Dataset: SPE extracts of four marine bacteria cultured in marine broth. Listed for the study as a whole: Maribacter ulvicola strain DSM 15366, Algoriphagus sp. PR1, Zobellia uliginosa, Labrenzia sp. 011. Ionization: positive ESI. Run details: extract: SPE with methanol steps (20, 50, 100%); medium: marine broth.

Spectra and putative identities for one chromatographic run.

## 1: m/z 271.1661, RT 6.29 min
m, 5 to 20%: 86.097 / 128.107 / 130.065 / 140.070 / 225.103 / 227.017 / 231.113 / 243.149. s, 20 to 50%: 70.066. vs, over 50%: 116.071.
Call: C13H23N2O4+; most likely C13H22N2O4 as [M+H]+. No structure assigned. Likely class: Carboxylic acids and derivatives. (p = 0.94).
Peak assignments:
m/z 70.066 C4H8N+
m/z 86.097 C5H12N+
m/z 116.071 C5H10NO2+
m/z 128.107 C7H14NO+
m/z 130.065 C9H8N+
m/z 140.070 C7H10NO2+
Possible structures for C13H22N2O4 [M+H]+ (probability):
10% CC(=O)NC(CC(C)C)C(=O)N1CCCC1C(=O)O
7% CCC(C)C(NC(C)=O)C(=O)N1CCCC1C(=O)O (in silico)
83% none of these

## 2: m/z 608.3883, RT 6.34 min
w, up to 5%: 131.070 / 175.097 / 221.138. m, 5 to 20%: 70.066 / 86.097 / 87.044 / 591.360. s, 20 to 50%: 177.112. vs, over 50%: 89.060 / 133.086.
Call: Ion formula C26H58NO14+; adduct and structure open. Likely class: Organooxygen compounds. (p = 0.99).
Peak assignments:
m/z 87.044 C4H7O2+
m/z 89.060 C4H9O2+
m/z 131.070 C6H11O3+
m/z 133.086 C6H13O3+
m/z 177.112 C8H17O4+
m/z 591.360 C26H55O14+ loss of NH3

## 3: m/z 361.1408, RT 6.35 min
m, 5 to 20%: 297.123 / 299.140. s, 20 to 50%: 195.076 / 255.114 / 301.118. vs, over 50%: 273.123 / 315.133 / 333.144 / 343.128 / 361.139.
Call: C18H21N2O6+; most likely C18H20N2O6 as [M+H]+. No structure assigned. (p = 0.91).
Peak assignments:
m/z 195.076 C9H11N2O3+
m/z 255.114 C15H15N2O2+
m/z 273.123 C15H17N2O3+ loss of C3H4O3
m/z 297.123 C17H17N2O3+ loss of CH2O2 + H2O
m/z 299.140 C17H19N2O3+ loss of CH2O3
m/z 301.118 C16H17N2O4+ loss of C2H4O2
m/z 315.133 C17H19N2O4+ loss of CH2O2
m/z 333.144 C17H21N2O5+ loss of CO
m/z 343.128 C18H19N2O5+ loss of H2O
m/z 361.139 C18H21N2O6+ (precursor)

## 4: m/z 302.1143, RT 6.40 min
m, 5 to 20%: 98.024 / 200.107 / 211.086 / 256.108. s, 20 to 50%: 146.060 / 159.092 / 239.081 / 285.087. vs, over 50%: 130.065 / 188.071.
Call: C15H16N3O4+; most likely C15H15N3O4 as [M+H]+. No structure assigned. Likely class: Carboxylic acids and derivatives. (p = 0.97).
Peak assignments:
m/z 98.024 C4H4NO2+
m/z 130.065 C9H8N+
m/z 146.060 C9H8NO+
m/z 159.092 C10H11N2+
m/z 188.071 C11H10NO2+
m/z 200.107 C13H14NO+
m/z 211.086 C13H11N2O+ loss of C2H5NO3
m/z 239.081 C14H11N2O2+ loss of CH5NO2
m/z 256.108 C14H14N3O2+ loss of CH2O2
m/z 285.087 C15H13N2O4+ loss of NH3

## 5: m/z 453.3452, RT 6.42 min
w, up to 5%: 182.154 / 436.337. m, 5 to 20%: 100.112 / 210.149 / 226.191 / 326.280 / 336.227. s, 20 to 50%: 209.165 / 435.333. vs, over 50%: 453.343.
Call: Ion formula C24H45N4O4+; adduct and structure open. Likely class: Lactams. (p = 1.00).
Peak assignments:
m/z 100.112 C6H14N+
m/z 182.154 C11H20NO+
m/z 209.165 C12H21N2O+
m/z 210.149 C12H20NO2+
m/z 226.191 C12H24N3O+
m/z 326.280 C18H36N3O2+
m/z 336.227 C18H30N3O3+
m/z 435.333 C24H43N4O3+ loss of H2O
m/z 453.343 C24H45N4O4+ (precursor)

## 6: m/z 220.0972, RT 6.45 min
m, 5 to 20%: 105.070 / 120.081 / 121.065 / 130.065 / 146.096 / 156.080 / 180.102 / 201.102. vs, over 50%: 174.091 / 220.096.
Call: Ion formula C12H14NO3+; adduct and structure open. Likely class: Carboxylic acids and derivatives. (p = 0.98).
Peak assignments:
m/z 105.070 C8H9+
m/z 120.081 C8H10N+
m/z 121.065 C8H9O+ loss of C4H5NO2
m/z 130.065 C9H8N+ loss of C3H6O3
m/z 146.096 C10H12N+ loss of C2H2O3
m/z 156.080 C11H10N+ loss of CH2O2 + H2O
m/z 174.091 C11H12NO+ loss of CH2O2
m/z 220.096 C12H14NO3+ (precursor)

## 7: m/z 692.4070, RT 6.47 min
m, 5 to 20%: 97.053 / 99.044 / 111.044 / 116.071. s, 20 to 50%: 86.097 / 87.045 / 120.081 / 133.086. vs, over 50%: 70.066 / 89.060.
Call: Ion formula C30H62NO16+; adduct and structure open. (p = 0.95).
Peak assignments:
m/z 87.045 C4H7O2+
m/z 89.060 C4H9O2+
m/z 99.044 C5H7O2+
m/z 111.044 C6H7O2+
m/z 133.086 C6H13O3+

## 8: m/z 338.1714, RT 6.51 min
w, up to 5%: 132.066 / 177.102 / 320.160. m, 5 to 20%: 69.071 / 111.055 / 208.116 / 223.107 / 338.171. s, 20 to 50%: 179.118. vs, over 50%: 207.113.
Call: C16H24N3O5+; most likely C16H23N3O5 as [M+H]+. No structure assigned. (p = 0.72).
Peak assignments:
m/z 69.071 C5H9+
m/z 111.055 C5H7N2O+
m/z 179.118 C10H15N2O+
m/z 207.113 C11H15N2O2+
m/z 223.107 C11H15N2O3+
m/z 338.171 C16H24N3O5+ (precursor)

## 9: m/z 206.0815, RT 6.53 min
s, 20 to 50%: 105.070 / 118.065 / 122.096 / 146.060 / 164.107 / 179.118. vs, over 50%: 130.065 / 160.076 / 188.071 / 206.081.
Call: Level 3: C11H11NO3 | [M+H]+ | Indolelactic acid or isomer | O=C(O)C(O)Cc1c[nH]c2ccccc12. Belongs to Indoles and derivatives.
Peak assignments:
m/z 118.065 C8H8N+ loss of C3H4O3
m/z 130.065 C9H8N+ loss of C2H4O3
m/z 146.060 C9H8NO+ loss of C2H4O2
m/z 160.076 C10H10NO+ loss of CH2O2
m/z 188.071 C11H10NO2+ loss of H2O
m/z 206.081 C11H12NO3+ (precursor)

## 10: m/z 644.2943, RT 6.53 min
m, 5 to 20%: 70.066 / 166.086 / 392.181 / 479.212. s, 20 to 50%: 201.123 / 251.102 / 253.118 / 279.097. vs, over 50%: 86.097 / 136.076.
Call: C31H42N5O10+; most likely C31H41N5O10 as [M+H]+. No structure assigned. Likely class: Carboxylic acids and derivatives. (p = 0.99).
Peak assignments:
m/z 70.066 C4H8N+
m/z 86.097 C5H12N+
m/z 136.076 C8H10NO+
m/z 166.086 C9H12NO2+
m/z 201.123 C9H17N2O3+
m/z 251.102 C12H15N2O4+
m/z 253.118 C12H17N2O4+
m/z 279.097 C13H15N2O5+
m/z 392.181 C19H26N3O6+
m/z 479.212 C22H31N4O8+
Possible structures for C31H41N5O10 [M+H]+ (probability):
18% CC(C)CC(NC(=O)C(CC(=O)O)NC(=O)C(N)Cc1ccc(O)cc1)C(=O)NC(CO)C(=O)NC(Cc1ccccc1)C(=O)O (in silico)
82% none of these

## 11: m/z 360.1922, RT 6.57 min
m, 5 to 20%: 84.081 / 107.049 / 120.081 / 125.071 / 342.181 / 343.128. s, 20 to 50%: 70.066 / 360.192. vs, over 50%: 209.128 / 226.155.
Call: C19H26N3O4+; most likely C19H25N3O4 as [M+H]+. No structure assigned. (p = 0.73).
Peak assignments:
m/z 70.066 C4H8N+
m/z 84.081 C5H10N+
m/z 107.049 C7H7O+
m/z 120.081 C8H10N+
m/z 125.071 C6H9N2O+
m/z 209.128 C11H17N2O2+
m/z 226.155 C11H20N3O2+
m/z 342.181 C19H24N3O3+ loss of H2O
m/z 360.192 C19H26N3O4+ (precursor)

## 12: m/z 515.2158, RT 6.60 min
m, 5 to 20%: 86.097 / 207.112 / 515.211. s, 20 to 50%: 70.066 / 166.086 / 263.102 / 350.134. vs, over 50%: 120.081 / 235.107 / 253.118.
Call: C25H31N4O8+; most likely C25H30N4O8 as [M+H]+. No structure assigned. Likely class: Polypeptides. (p = 0.97).
Peak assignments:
m/z 70.066 C4H8N+
m/z 86.097 C5H12N+
m/z 120.081 C8H10N+
m/z 166.086 C9H12NO2+
m/z 207.112 C11H15N2O2+
m/z 235.107 C12H15N2O3+
m/z 253.118 C12H17N2O4+
m/z 263.102 C13H15N2O4+
m/z 350.134 C16H20N3O6+
m/z 515.211 C25H31N4O8+ (precursor)
Possible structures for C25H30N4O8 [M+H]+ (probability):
17% NC(CC(=O)O)C(=O)NC(Cc1ccccc1)C(=O)NC(CO)C(=O)NC(Cc1ccccc1)C(=O)O (in silico)
5% NC(Cc1ccccc1)C(=O)NC(CC(=O)O)C(=O)NC(CO)C(=O)NC(Cc1ccccc1)C(=O)O (in silico)
78% none of these

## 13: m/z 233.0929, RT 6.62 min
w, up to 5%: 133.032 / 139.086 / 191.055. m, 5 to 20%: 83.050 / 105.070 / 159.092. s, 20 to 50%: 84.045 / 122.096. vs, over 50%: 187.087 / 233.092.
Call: C12H13N2O3+; most likely C12H12N2O3 as [M+H]+. No structure assigned. (p = 0.72).
Peak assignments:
m/z 83.050 C5H7O+
m/z 84.045 C4H6NO+
m/z 105.070 C8H9+
m/z 159.092 C10H11N2+ loss of C2H2O3
m/z 187.087 C11H11N2O+ loss of CH2O2
m/z 233.092 C12H13N2O3+ (precursor)

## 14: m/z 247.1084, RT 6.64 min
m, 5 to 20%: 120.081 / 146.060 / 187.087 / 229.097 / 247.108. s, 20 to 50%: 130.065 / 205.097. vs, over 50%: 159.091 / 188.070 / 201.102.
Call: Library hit: N-Acetyltryptophan; C13H14N2O3; [M+H]+; CC(=O)NC(Cc1c[nH]c2ccccc12)C(=O)O. Compound class: Organic acids and derivatives > Carboxylic acids and derivatives.
Peak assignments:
m/z 130.065 C9H8N+ indolylmethyl (quinolinium)
m/z 146.060 C9H8NO+
m/z 159.091 C10H11N2+ tryptophan immonium
m/z 187.087 C11H11N2O+ loss of C2H4O2
m/z 188.070 C11H10NO2+ (*C(Cc1c[nH]c2ccccc12)C(=O)O)
m/z 201.102 C12H13N2O+ loss of CH2O2
m/z 205.097 C11H13N2O2+ loss of C2H2O
m/z 229.097 C13H13N2O2+ loss of H2O
m/z 247.108 C13H15N2O3+ (precursor)

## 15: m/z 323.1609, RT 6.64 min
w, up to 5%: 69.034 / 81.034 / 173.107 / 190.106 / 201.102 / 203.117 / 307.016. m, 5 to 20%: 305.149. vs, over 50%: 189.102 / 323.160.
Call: C16H23N2O5+; most likely C16H22N2O5 as [M+H]+. No structure assigned. (p = 0.99).
Peak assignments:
m/z 69.034 C4H5O+
m/z 81.034 C5H5O+
m/z 173.107 C11H13N2+
m/z 189.102 C11H13N2O+
m/z 201.102 C12H13N2O+
m/z 203.117 C12H15N2O+
m/z 305.149 C16H21N2O4+ loss of H2O
m/z 323.160 C16H23N2O5+ (precursor)
Possible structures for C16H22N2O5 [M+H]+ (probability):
22% Cc1cc2nc(C)c(=O)n(CC(O)C(O)C(O)CO)c2cc1C (in silico)
4% CC1CCn2c(=O)n(CC(O)C(O)C(O)CO)c3cccc1c32
74% none of these

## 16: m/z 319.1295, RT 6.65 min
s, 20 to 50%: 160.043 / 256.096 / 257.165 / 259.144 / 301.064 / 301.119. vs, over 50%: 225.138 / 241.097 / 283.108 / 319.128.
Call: Ion formula C16H19N2O5+; adduct and structure open. (p = 0.91).
Peak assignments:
m/z 241.097 C14H13N2O2+ loss of C2H6O3
m/z 256.096 C15H14NO3+ loss of CH5NO2
m/z 283.108 C16H15N2O3+ loss of 2 H2O
m/z 301.119 C16H17N2O4+ loss of H2O
m/z 319.128 C16H19N2O5+ (precursor)

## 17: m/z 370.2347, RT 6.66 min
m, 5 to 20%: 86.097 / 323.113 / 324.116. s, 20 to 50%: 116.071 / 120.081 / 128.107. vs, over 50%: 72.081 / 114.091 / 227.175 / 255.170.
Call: C18H32N3O5+; most likely C18H31N3O5 as [M+H]+. No structure assigned. Likely class: Carboxylic acids and derivatives. (p = 0.91).
Peak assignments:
m/z 72.081 C4H10N+
m/z 86.097 C5H12N+
m/z 114.091 C6H12NO+
m/z 116.071 C5H10NO2+
m/z 120.081 C8H10N+
m/z 128.107 C7H14NO+
m/z 227.175 C12H23N2O2+
m/z 255.170 C13H23N2O3+

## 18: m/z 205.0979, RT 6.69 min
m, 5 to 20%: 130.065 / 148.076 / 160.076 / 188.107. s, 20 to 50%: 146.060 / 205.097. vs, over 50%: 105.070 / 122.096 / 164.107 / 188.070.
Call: Ion formula C11H13N2O2+; adduct and structure open. Likely class: Indoles and derivatives. (p = 1.00) May be an in-source fragment of 14.
Peak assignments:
m/z 105.070 C8H9+
m/z 122.096 C8H12N+ loss of C3HNO2
m/z 130.065 C9H8N+ loss of C2H5NO2
m/z 146.060 C9H8NO+ loss of C2H5NO
m/z 148.076 C9H10NO+ loss of C2H3NO
m/z 160.076 C10H10NO+ loss of CH3NO
m/z 188.070 C11H10NO2+ loss of NH3
m/z 205.097 C11H13N2O2+ (precursor)

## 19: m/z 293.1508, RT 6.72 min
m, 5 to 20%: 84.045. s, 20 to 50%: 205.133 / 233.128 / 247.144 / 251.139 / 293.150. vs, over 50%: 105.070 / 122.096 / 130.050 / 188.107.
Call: Ion formula C15H21N2O4+; adduct and structure open. Likely class: Carboxylic acids and derivatives. (p = 1.00).
Peak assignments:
m/z 84.045 C4H6NO+
m/z 105.070 C8H9+
m/z 122.096 C8H12N+
m/z 130.050 C5H8NO3+
m/z 188.107 C12H14NO+
m/z 205.133 C12H17N2O+ loss of C3H4O3
m/z 233.128 C13H17N2O2+ loss of C2H4O2
m/z 247.144 C14H19N2O2+ loss of CH2O2
m/z 251.139 C13H19N2O3+ loss of C2H2O
m/z 293.150 C15H21N2O4+ (precursor)

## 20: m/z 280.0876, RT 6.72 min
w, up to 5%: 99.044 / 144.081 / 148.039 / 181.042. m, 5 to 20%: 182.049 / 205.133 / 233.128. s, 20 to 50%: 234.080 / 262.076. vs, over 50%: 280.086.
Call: C11H14N5O2S+; most likely C11H13N5O2S as [M+H]+. No structure assigned. Likely class: Imidazopyrimidines. (p = 0.95).
Peak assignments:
m/z 99.044 C5H7O2+
m/z 148.039 C8H6NO2+
m/z 182.049 C6H8N5S+ loss of C5H6O2
m/z 234.080 C10H12N5S+ loss of CH2O2
m/z 262.076 C11H12N5OS+ loss of H2O
m/z 280.086 C11H14N5O2S+ (precursor)
Possible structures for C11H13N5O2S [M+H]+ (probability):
22% CSc1nc(NCC=C(C)C(=O)O)c2[nH]cnc2n1 (in silico)
78% none of these

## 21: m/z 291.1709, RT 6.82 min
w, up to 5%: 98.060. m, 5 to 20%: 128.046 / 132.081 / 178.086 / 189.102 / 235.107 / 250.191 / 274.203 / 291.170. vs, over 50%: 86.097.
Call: C16H23N2O3+; most likely C16H22N2O3 as [M+H]+. No structure assigned. (p = 0.93).
Peak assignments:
m/z 86.097 C5H12N+
m/z 98.060 C5H8NO+
m/z 132.081 C9H10N+
m/z 178.086 C10H12NO2+
m/z 189.102 C11H13N2O+
m/z 235.107 C12H15N2O3+ loss of C4H8
m/z 291.170 C16H23N2O3+ (precursor)

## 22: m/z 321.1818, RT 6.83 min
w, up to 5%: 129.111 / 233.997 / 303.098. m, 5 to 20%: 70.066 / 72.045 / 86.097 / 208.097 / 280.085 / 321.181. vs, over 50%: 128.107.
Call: C17H25N2O4+; most likely C17H24N2O4 as [M+H]+. No structure assigned. Likely class: Carboxylic acids and derivatives. (p = 0.92).
Peak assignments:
m/z 70.066 C4H8N+
m/z 72.045 C3H6NO+
m/z 86.097 C5H12N+
m/z 128.107 C7H14NO+
m/z 208.097 C11H14NO3+
m/z 321.181 C17H25N2O4+ (precursor)
Possible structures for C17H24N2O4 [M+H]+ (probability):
14% CC(=O)NC(CC(C)C)C(=O)NC(Cc1ccccc1)C(=O)O
86% none of these

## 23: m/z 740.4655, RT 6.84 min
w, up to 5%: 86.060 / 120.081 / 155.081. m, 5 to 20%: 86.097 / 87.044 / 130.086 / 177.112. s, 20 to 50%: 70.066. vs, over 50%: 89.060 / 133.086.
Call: Ion formula C32H70NO17+; adduct and structure open. Likely class: Organooxygen compounds. (p = 0.91).
Peak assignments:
m/z 87.044 C4H7O2+
m/z 89.060 C4H9O2+
m/z 133.086 C6H13O3+
m/z 177.112 C8H17O4+

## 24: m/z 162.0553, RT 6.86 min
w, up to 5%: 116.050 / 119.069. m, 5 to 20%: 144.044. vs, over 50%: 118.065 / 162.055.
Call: Level 2: Indole-3-carboxylic acid | C9H7NO2 | [M+H]+ | O=C(O)c1c[nH]c2ccccc12. Belongs to Organoheterocyclic compounds / Indoles and derivatives.
Peak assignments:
m/z 116.050 C8H6N+ loss of CH2O2
m/z 118.065 C8H8N+ loss of CO2
m/z 144.044 C9H6NO+ loss of H2O
m/z 162.055 C9H8NO2+ (precursor)

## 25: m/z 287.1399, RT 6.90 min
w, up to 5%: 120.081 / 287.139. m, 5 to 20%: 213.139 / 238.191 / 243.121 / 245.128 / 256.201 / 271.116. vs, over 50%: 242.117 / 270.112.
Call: Tentative composition C16H19N2O3+. (p = 0.82).
Peak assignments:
m/z 213.139 C14H17N2+ loss of C2H2O3
m/z 242.117 C15H16NO2+ loss of CH3NO
m/z 245.128 C14H17N2O2+ loss of C2H2O
m/z 270.112 C16H16NO3+ loss of NH3
m/z 287.139 C16H19N2O3+ (precursor)

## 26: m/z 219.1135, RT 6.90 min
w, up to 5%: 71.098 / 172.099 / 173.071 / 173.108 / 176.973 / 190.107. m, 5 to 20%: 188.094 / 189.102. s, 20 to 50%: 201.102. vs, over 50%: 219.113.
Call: C12H15N2O2+; most likely C12H14N2O2 as [M+H]+. No structure assigned. (p = 0.82).
Peak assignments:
m/z 172.099 C11H12N2+•
m/z 173.071 C10H9N2O+ loss of C2H6O
m/z 173.108 C11H13N2+ loss of CH2O2
m/z 188.094 C11H12N2O+•
m/z 189.102 C11H13N2O+ loss of CH2O
m/z 201.102 C12H13N2O+ loss of H2O
m/z 219.113 C12H15N2O2+ (precursor)
Possible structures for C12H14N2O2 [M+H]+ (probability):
17% C=C1C(CCO)=C(C)N=C2C(=O)CC=CN12
83% none of these

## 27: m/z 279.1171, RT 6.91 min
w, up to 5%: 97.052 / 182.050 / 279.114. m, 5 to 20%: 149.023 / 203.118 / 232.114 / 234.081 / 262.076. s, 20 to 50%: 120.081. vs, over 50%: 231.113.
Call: C14H19N2O2S+; most likely C14H18N2O2S as [M+H]+. No structure assigned. Likely class: Carboxylic acids and derivatives. (p = 0.95).
Peak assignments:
m/z 120.081 C8H10N+
m/z 203.118 C12H15N2O+ loss of C2H4OS
m/z 231.113 C13H15N2O2+ loss of CH4S
m/z 234.081 C12H14N2OS+•
m/z 279.114 C14H19N2O2S+ (precursor)
Possible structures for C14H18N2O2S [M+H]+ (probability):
16% 3-benzyl-6-(2-methylsulfanylethyl)piperazine-2,5-dione, CSCCC1NC(=O)C(Cc2ccccc2)NC1=O (in silico)
84% none of these

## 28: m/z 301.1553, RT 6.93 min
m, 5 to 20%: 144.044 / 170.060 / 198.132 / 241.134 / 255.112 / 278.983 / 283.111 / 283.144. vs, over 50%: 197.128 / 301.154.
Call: C17H21N2O3+; most likely C17H20N2O3 as [M+H]+. No structure assigned. (p = 0.85).
Peak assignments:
m/z 144.044 C9H6NO+
m/z 170.060 C11H8NO+
m/z 197.128 C10H17N2O2+
m/z 241.134 C15H17N2O+ loss of C2H4O2
m/z 255.112 C15H15N2O2+ loss of C2H6O
m/z 283.144 C17H19N2O2+ loss of H2O
m/z 301.154 C17H21N2O3+ (precursor)

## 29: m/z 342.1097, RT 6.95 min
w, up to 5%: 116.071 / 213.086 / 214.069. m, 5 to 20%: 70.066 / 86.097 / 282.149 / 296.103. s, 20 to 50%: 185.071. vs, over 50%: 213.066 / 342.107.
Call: C17H16N3O5+; most likely C17H15N3O5 as [M+H]+. No structure assigned. Likely class: Carboxylic acids and derivatives. (p = 0.95).
Peak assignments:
m/z 70.066 C4H8N+
m/z 185.071 C11H9N2O+
m/z 213.066 C12H9N2O2+
m/z 296.103 C16H14N3O3+ loss of CH2O2
m/z 342.107 C17H16N3O5+ (precursor)
Possible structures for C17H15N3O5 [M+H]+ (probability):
14% O=C(O)CCC(NC(=O)c1nccc2c1[nH]c1ccccc12)C(=O)O (in silico)
9% O=C(O)CCC(NC(=O)c1cc2c(cn1)[nH]c1ccccc12)C(=O)O (in silico)
77% none of these

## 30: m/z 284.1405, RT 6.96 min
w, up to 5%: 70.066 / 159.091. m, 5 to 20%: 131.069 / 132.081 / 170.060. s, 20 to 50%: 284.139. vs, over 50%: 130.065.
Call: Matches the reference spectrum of cyclo(L-Trp-L-Pro). Formula C16H17N3O2, ion [M+H]+, structure O=C1NC(Cc2c[nH]c3ccccc23)C(=O)N2CCCC12. (Organic acids and derivatives / Carboxylic acids and derivatives).
Peak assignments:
m/z 130.065 C9H8N+ indolylmethyl (quinolinium)
m/z 132.081 C9H10N+ (*Cc1c[nH]c2ccccc12)
m/z 159.091 C10H11N2+ tryptophan immonium
m/z 170.060 C11H8NO+
m/z 284.139 C16H18N3O2+ (precursor)

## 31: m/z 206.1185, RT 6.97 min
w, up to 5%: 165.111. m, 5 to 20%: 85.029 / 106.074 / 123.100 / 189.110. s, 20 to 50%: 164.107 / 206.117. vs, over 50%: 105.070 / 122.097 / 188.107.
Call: C12H16NO2+; most likely C12H15NO2 as [M+H]+. No structure assigned. (p = 0.97).
Peak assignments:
m/z 85.029 C4H5O2+
m/z 105.070 C8H9+
m/z 122.097 C8H12N+ loss of C4H4O2
m/z 164.107 C10H14NO+ loss of C2H2O
m/z 188.107 C12H14NO+ loss of H2O
m/z 206.117 C12H16NO2+ (precursor)

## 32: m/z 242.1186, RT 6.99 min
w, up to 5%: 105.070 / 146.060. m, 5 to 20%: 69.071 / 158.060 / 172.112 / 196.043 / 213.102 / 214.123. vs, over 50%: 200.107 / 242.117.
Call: Ion formula C15H16NO2+; adduct and structure open. (p = 0.99).
Peak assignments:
m/z 69.071 C5H9+
m/z 105.070 C8H9+
m/z 146.060 C9H8NO+ loss of C6H8O
m/z 158.060 C10H8NO+ loss of C5H8O
m/z 172.112 C12H14N+ loss of C3H2O2
m/z 200.107 C13H14NO+ loss of C2H2O
m/z 214.123 C14H16NO+ loss of CO
m/z 242.117 C15H16NO2+ (precursor)

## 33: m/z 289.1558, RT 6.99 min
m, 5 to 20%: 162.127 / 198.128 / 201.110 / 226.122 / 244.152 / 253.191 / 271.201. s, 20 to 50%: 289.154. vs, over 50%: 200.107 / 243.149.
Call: C16H21N2O3+; most likely C16H20N2O3 as [M+H]+. No structure assigned. (p = 0.97).
Peak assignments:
m/z 162.127 C11H16N+
m/z 198.128 C14H16N+ loss of C2H5NO3
m/z 200.107 C13H14NO+ loss of C3H7NO2
m/z 226.122 C15H16NO+ loss of CH5NO2
m/z 243.149 C15H19N2O+ loss of CH2O2
m/z 289.154 C16H21N2O3+ (precursor)
Possible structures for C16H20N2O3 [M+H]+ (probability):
6% CC(C)=CCc1cc(O)c2c(CC(N)C(=O)O)c[nH]c2c1
5% C=CC(C)(C)C1(CC(N)C(=O)O)C(=O)Nc2ccccc21 (in silico)
89% none of these

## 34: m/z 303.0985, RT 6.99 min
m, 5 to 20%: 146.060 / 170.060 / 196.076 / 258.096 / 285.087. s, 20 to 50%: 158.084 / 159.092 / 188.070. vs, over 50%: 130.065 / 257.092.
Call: C15H15N2O5+; most likely C15H14N2O5 as [M+H]+. No structure assigned. Likely class: Carboxylic acids and derivatives. (p = 0.98).
Peak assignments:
m/z 130.065 C9H8N+
m/z 146.060 C9H8NO+
m/z 158.084 C10H10N2+•
m/z 159.092 C10H11N2+
m/z 170.060 C11H8NO+
m/z 188.070 C11H10NO2+
m/z 196.076 C13H10NO+
m/z 257.092 C14H13N2O3+ loss of CH2O2
m/z 285.087 C15H13N2O4+ loss of H2O
Possible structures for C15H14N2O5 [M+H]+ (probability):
12% O=C(O)C=CC(=O)NC(Cc1c[nH]c2ccccc12)C(=O)O (in silico)
88% none of these

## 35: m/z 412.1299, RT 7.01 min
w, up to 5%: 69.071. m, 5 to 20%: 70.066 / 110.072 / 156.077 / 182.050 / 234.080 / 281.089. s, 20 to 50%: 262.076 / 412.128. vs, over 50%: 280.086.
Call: C16H22N5O6S+; most likely C16H21N5O6S as [M+H]+. No structure assigned. Likely class: Purine nucleosides. (p = 0.92).
Peak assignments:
m/z 70.066 C4H8N+
m/z 110.072 C5H8N3+
m/z 156.077 C6H10N3O2+
m/z 182.050 C6H8N5S+
m/z 262.076 C11H12N5OS+
m/z 280.086 C11H14N5O2S+
m/z 412.128 C16H22N5O6S+ (precursor)
Possible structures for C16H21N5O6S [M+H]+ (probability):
15% CSc1nc(NCC=C(C)C(=O)O)c2ncn(C3OC(CO)C(O)C3O)c2n1 (in silico)
85% none of these

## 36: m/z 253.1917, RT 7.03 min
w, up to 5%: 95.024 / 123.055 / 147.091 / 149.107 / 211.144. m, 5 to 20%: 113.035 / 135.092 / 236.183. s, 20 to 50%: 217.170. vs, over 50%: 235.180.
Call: C14H25N2O2+; most likely C14H24N2O2 as [M+H]+. No structure assigned. Likely class: Organooxygen compounds. (p = 0.96).
Peak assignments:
m/z 113.035 C4H5N2O2+
m/z 135.092 C8H11N2+
m/z 211.144 C11H19N2O2+ loss of C3H6
m/z 217.170 C14H21N2+ loss of 2 H2O
m/z 235.180 C14H23N2O+ loss of H2O

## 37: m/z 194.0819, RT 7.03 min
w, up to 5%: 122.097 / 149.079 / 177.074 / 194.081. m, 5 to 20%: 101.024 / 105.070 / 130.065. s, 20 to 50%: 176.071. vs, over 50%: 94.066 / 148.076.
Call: Ion formula C10H12NO3+; adduct and structure open. (p = 1.00).
Peak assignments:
m/z 94.066 C6H8N+
m/z 101.024 C4H5O3+ loss of C6H7N
m/z 105.070 C8H9+ loss of C2H3NO3
m/z 130.065 C9H8N+ loss of CH2O2 + H2O
m/z 148.076 C9H10NO+ loss of CH2O2
m/z 176.071 C10H10NO2+ loss of H2O
m/z 194.081 C10H12NO3+ (precursor)

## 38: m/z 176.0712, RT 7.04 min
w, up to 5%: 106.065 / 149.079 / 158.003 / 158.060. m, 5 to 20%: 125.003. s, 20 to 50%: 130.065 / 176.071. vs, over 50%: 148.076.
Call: Ion formula C10H10NO2+; adduct and structure open. (p = 0.98).
Peak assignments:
m/z 130.065 C9H8N+ loss of CH2O2
m/z 148.076 C9H10NO+ loss of CO
m/z 176.071 C10H10NO2+ (precursor)
